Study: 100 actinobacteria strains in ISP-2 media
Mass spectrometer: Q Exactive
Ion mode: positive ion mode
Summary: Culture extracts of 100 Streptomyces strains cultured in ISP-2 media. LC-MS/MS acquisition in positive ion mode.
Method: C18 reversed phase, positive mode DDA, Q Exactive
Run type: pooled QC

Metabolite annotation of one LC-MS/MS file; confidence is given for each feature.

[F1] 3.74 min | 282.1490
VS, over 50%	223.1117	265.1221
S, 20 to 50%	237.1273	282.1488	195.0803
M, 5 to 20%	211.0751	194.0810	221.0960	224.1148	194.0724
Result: Composition C18H20NO2+; not identified further. Confidence 0.99.
Peak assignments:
195.0803 C14H11O+ (C4H9NO lost)
211.0751 C14H11O2+ (C4H9N lost)
221.0960 C16H13O+ (C2H7NO lost)
223.1117 C16H15O+ (C2H5NO lost)
237.1273 C17H17O+ (CH3NO lost)
265.1221 C18H17O2+ (NH3 lost)
282.1488 C18H20NO2+ precursor

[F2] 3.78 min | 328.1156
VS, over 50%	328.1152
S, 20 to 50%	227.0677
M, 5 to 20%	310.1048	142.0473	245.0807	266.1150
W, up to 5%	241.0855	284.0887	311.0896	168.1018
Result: Likely formula C16H19NO5 ([M+Na]+, ion C16H19NNaO5+). Confidence 0.92.
Peak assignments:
142.0473 C4H9NNaO3+
168.1018 C9H14NO2+
227.0677 C12H12NaO3+
241.0855 C15H13O3+ (CH6NNaO2 lost)
245.0807 C14H13O4+ (C2H6NNaO lost)
266.1150 C15H17NNaO2+ (CH2O3 lost)
284.0887 C14H15NNaO4+ (C2H4O lost)
310.1048 C16H17NNaO4+ (H2O lost)
311.0896 C16H16NaO5+ (NH3 lost)
328.1152 C16H19NNaO5+ precursor

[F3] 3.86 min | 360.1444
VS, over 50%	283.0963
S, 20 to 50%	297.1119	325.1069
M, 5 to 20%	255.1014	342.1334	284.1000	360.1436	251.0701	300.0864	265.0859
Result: Composition C19H22NO6+; not identified further. Confidence 0.99.
Peak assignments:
251.0701 C16H11O3+
255.1014 C16H15O3+
265.0859 C17H13O3+ (C2H9NO3 lost)
283.0963 C17H15O4+ (C2H7NO2 lost)
297.1119 C18H17O4+ (CH5NO2 lost)
300.0864 C16H14NO5+ (C3H8O lost)
325.1069 C19H17O5+ (H2O + NH3 lost)
342.1334 C19H20NO5+ (H2O lost)
360.1436 C19H22NO6+ precursor

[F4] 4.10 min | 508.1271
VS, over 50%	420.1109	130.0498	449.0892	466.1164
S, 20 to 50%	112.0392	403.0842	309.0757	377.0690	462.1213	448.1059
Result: Likely formula C23H25NO10S ([M+H]+, ion C23H26NO10S+). Confidence 0.98.
Peak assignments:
112.0392 C5H6NO2+
130.0498 C5H8NO3+
309.0757 C18H13O5+
377.0690 C18H17O7S+
403.0842 C20H19O7S+
420.1109 C20H22NO7S+ (C3H4O3 lost)
448.1059 C21H22NO8S+ (C2H4O2 lost)
449.0892 C21H21O9S+ (C2H5NO lost)
462.1213 C22H24NO8S+ (CH2O2 lost)
466.1164 C21H24NO9S+ (C2H2O lost)

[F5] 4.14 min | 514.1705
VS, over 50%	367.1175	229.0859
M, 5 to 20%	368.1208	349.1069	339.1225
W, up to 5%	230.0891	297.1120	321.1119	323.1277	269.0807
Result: Composition C26H28NO10+; not identified further. Confidence 0.94.
Peak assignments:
229.0859 C14H13O3+
297.1120 C18H17O4+
321.1119 C20H17O4+
323.1277 C20H19O4+
339.1225 C20H19O5+
349.1069 C21H17O5+
367.1175 C21H19O6+

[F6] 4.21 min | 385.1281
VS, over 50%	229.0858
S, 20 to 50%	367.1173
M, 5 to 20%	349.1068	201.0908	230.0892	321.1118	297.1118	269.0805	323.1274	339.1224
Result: Composition C21H21O7+; not identified further. Confidence 1.00.
Peak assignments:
201.0908 C13H13O2+
229.0858 C14H13O3+
269.0805 C16H13O4+
297.1118 C18H17O4+ (C3H4O3 lost)
321.1118 C20H17O4+ (CH2O2 + H2O lost)
323.1274 C20H19O4+ (CH2O3 lost)
339.1224 C20H19O5+ (CH2O2 lost)
349.1068 C21H17O5+ (2 H2O lost)
367.1173 C21H19O6+ (H2O lost)

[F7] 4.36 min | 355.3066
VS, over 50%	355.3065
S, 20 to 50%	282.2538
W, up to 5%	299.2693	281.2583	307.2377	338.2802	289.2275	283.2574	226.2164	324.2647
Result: Likely formula C19H38N4O2 ([M+H]+, ion C19H39N4O2+). Confidence 0.75.
Peak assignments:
281.2583 C17H33N2O+ (C2H6N2O lost)
282.2538 C16H32N3O+ (C3H7NO lost)
299.2693 C17H35N2O2+ (C2H4N2 lost)
338.2802 C19H36N3O2+ (NH3 lost)
355.3065 C19H39N4O2+ precursor

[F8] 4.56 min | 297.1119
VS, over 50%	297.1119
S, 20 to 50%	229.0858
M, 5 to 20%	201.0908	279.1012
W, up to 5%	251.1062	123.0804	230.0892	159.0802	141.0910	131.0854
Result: Composition C18H17O4+; not identified further. Confidence 0.99.
Peak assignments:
123.0804 C8H11O+
159.0802 C11H11O+
201.0908 C13H13O2+ (C5H4O2 lost)
229.0858 C14H13O3+ (C4H4O lost)
251.1062 C17H15O2+ (CH2O2 lost)
279.1012 C18H15O3+ (H2O lost)
297.1119 C18H17O4+ precursor

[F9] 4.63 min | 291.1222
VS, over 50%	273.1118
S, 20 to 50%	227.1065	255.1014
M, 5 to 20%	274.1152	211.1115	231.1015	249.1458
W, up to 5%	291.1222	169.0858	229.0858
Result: Likely formula C16H18O5 ([M+H]+, ion C16H19O5+). Confidence 0.95.
Peak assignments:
211.1115 C15H15O+ (CH4O4 lost)
227.1065 C15H15O2+ (CH2O2 + H2O lost)
231.1015 C14H15O3+ (C2H4O2 lost)
255.1014 C16H15O3+ (2 H2O lost)
273.1118 C16H17O4+ (H2O lost)
291.1222 C16H19O5+ precursor

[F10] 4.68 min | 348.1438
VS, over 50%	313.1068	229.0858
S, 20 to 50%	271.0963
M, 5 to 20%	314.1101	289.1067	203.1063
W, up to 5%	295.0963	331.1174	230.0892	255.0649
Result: Likely formula C18H18O6 ([M+NH4]+, ion C18H22NO6+). Confidence 0.99.
Peak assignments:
203.1063 C13H15O2+
229.0858 C14H13O3+
271.0963 C16H15O4+ (C2H7NO2 lost)
289.1067 C16H17O5+ (C2H5NO lost)
295.0963 C18H15O4+ (2 H2O + NH3 lost)
313.1068 C18H17O5+ (H2O + NH3 lost)
331.1174 C18H19O6+ (NH3 lost)
Candidates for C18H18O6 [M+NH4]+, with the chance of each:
CCCC1(O)CC(=O)c2c(Cc3cc(O)cc(=O)o3)cccc2O1: 0.11
Phaeochromycin B, CCCc1cc(O)c2c(c1-c1cc(O)cc(=O)o1)CC(O)CC2=O: 0.04
something else: 0.85

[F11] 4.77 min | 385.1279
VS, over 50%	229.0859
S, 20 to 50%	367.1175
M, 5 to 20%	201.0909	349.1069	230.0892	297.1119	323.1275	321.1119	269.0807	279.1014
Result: Composition C21H21O7+; not identified further. Confidence 1.00.
Peak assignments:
201.0909 C13H13O2+
229.0859 C14H13O3+
269.0807 C16H13O4+
279.1014 C18H15O3+
297.1119 C18H17O4+ (C3H4O3 lost)
321.1119 C20H17O4+ (CH2O2 + H2O lost)
323.1275 C20H19O4+ (CH2O3 lost)
349.1069 C21H17O5+ (2 H2O lost)
367.1175 C21H19O6+ (H2O lost)

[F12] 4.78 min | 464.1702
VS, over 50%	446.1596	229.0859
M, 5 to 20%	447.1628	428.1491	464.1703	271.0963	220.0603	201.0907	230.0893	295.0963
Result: Likely formula C26H25NO7 ([M+H]+, ion C26H26NO7+). Confidence 0.91.
Peak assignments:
201.0907 C13H13O2+
220.0603 C11H10NO4+
229.0859 C14H13O3+
271.0963 C16H15O4+
295.0963 C18H15O4+
428.1491 C26H22NO5+ (2 H2O lost)
446.1596 C26H24NO6+ (H2O lost)
464.1703 C26H26NO7+ precursor

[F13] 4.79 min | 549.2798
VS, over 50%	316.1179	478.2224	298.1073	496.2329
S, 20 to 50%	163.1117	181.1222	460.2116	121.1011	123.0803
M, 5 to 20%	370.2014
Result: Likely formula C28H37NO9 ([M+NH4]+, ion C28H41N2O9+). Confidence 0.97.
Peak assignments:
121.1011 C9H13+
123.0803 C8H11O+
163.1117 C11H15O+
181.1222 C11H17O2+
298.1073 C17H16NO4+
316.1179 C17H18NO5+
370.2014 C22H28NO4+
460.2116 C28H30NO5+ (H11NO4 lost)
478.2224 C28H32NO6+ (H9NO3 lost)
496.2329 C28H34NO7+ (2 H2O + NH3 lost)

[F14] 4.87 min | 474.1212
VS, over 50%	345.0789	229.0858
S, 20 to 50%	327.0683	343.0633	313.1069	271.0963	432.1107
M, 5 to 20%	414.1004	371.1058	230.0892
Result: Likely formula C23H23NO8S ([M+H]+, ion C23H24NO8S+). Confidence 0.91.
Peak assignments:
229.0858 C14H13O3+
271.0963 C16H15O4+
313.1069 C18H17O5+
327.0683 C18H15O4S+
343.0633 C18H15O5S+
345.0789 C18H17O5S+
414.1004 C21H20NO6S+ (C2H4O2 lost)
432.1107 C21H22NO7S+ (C2H2O lost)

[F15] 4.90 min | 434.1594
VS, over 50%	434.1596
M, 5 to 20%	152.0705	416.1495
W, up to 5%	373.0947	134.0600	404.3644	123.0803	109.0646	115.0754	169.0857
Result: Formula only (level 4): ion C25H24NO6+; adduct uncertain.
Peak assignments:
109.0646 C7H9O+
115.0754 C6H11O2+
123.0803 C8H11O+
134.0600 C8H8NO+
152.0705 C8H10NO2+
169.0857 C9H13O3+
373.0947 C22H15NO5+•
416.1495 C25H22NO5+ (H2O lost)
434.1596 C25H24NO6+ precursor

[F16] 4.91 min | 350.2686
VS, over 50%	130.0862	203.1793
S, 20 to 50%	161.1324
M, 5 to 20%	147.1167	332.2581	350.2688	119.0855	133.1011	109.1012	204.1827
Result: Composition C21H36NO3+; not identified further. Confidence 0.99.
Peak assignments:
109.1012 C8H13+
119.0855 C9H11+
130.0862 C6H12NO2+
133.1011 C10H13+
147.1167 C11H15+
161.1324 C12H17+
203.1793 C15H23+
332.2581 C21H34NO2+ (H2O lost)
350.2688 C21H36NO3+ precursor

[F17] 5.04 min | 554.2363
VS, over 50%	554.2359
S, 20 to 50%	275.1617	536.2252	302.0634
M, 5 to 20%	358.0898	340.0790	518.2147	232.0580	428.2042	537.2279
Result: Likely formula C28H37NO9 ([M+Na]+, ion C28H37NNaO9+). Confidence 0.96.
Peak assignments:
232.0580 C10H11NNaO4+
275.1617 C15H24NaO3+
302.0634 C13H13NNaO6+
340.0790 C16H15NNaO6+
358.0898 C16H17NNaO7+
428.2042 C22H31NNaO6+
536.2252 C28H35NNaO8+ (H2O lost)
554.2359 C28H37NNaO9+ precursor

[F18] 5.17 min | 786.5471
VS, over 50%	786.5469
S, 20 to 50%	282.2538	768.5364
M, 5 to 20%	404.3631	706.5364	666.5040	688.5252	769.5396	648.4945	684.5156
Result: No confident match or formula.

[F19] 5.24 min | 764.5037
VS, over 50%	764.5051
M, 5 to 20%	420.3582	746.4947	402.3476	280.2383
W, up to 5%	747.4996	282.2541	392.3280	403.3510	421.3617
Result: Unknown.

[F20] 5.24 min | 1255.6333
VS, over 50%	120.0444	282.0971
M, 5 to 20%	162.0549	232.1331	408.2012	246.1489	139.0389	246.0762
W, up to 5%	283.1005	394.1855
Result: Unknown.

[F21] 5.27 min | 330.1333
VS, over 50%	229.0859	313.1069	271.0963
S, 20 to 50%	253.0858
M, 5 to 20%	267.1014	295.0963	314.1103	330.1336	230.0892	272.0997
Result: Composition C18H20NO5+; not identified further. Confidence 1.00.
Peak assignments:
229.0859 C14H13O3+
253.0858 C16H13O3+ (C2H7NO2 lost)
267.1014 C17H15O3+ (CH5NO2 lost)
271.0963 C16H15O4+ (C2H5NO lost)
295.0963 C18H15O4+ (H2O + NH3 lost)
313.1069 C18H17O5+ (NH3 lost)
330.1336 C18H20NO5+ precursor

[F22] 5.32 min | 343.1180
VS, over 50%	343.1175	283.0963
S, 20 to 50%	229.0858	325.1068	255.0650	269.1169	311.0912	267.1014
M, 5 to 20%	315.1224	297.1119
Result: Composition C19H19O6+; not identified further. Confidence 1.00.
Peak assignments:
229.0858 C14H13O3+
255.0650 C15H11O4+ (C4H8O2 lost)
267.1014 C17H15O3+ (C2H4O3 lost)
269.1169 C17H17O3+ (C2H2O3 lost)
283.0963 C17H15O4+ (C2H4O2 lost)
297.1119 C18H17O4+ (CH2O2 lost)
311.0912 C18H15O5+ (CH4O lost)
315.1224 C18H19O5+ (CO lost)
325.1068 C19H17O5+ (H2O lost)
343.1175 C19H19O6+ precursor

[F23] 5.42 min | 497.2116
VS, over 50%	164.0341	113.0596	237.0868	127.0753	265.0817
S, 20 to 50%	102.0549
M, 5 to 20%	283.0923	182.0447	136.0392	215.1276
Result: Likely formula C23H32N2O10 ([M+H]+, ion C23H33N2O10+). Likely class: Benzene and substituted derivatives. Confidence 0.96.
Peak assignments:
102.0549 C4H8NO2+
113.0596 C6H9O2+
127.0753 C7H11O2+
136.0392 C7H6NO2+
164.0341 C8H6NO3+
182.0447 C8H8NO4+
215.1276 C11H19O4+
237.0868 C11H13N2O4+
265.0817 C12H13N2O5+
283.0923 C12H15N2O6+

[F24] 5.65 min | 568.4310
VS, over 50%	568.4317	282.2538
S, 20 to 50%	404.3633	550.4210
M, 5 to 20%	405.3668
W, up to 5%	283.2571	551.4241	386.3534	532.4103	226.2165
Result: Ion formula probably C31H58N3O6+. Confidence 0.51.
Peak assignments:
282.2538 C16H32N3O+
386.3534 C25H44N3+
404.3633 C25H46N3O+
550.4210 C31H56N3O5+ (H2O lost)
568.4317 C31H58N3O6+ precursor

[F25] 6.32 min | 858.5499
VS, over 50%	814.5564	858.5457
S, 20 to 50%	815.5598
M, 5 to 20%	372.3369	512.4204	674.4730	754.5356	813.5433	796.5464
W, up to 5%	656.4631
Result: No annotation.

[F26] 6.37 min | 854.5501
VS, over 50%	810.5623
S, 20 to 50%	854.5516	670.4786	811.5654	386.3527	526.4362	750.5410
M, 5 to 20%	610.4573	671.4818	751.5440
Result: No confident match or formula.

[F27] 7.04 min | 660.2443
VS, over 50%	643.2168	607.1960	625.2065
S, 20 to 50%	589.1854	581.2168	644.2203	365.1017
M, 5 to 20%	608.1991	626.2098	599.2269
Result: Composition C36H38NO11+; not identified further. Another ion of the same compound would help confirm this. Confidence 0.92.
Peak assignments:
365.1017 C21H17O6+
581.2168 C35H33O8+ (CH5NO3 lost)
589.1854 C36H29O8+ (H9NO3 lost)
599.2269 C35H35O9+ (CH3NO2 lost)
607.1960 C36H31O9+ (2 H2O + NH3 lost)
625.2065 C36H33O10+ (H2O + NH3 lost)
643.2168 C36H35O11+ (NH3 lost)

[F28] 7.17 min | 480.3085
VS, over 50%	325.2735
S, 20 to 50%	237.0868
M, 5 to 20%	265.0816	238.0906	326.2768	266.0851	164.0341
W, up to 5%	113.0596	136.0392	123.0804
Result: Composition C23H47NO7P+; not identified further. Likely class: Glycerophospholipids. Confidence 0.95.
Peak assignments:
164.0341 C8H6NO3+
325.2735 C20H37O3+

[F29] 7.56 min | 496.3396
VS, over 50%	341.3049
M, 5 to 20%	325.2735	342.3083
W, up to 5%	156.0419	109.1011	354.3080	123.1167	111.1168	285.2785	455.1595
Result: Composition C24H51NO7P+; not identified further. Likely class: Glycerophospholipids. Confidence 0.97.
Peak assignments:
325.2735 C20H37O3+
341.3049 C21H41O3+

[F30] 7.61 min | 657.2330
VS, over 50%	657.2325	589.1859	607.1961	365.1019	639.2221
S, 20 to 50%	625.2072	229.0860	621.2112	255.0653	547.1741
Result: Likely formula C37H36O11 ([M+H]+, ion C37H37O11+). Confidence 0.96.
Peak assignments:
229.0860 C14H13O3+
255.0653 C15H11O4+
365.1019 C21H17O6+
547.1741 C34H27O7+
589.1859 C36H29O8+ (CH8O3 lost)
607.1961 C36H31O9+ (CH6O2 lost)
621.2112 C37H33O9+ (2 H2O lost)
625.2072 C36H33O10+ (CH4O lost)
639.2221 C37H35O10+ (H2O lost)
657.2325 C37H37O11+ precursor
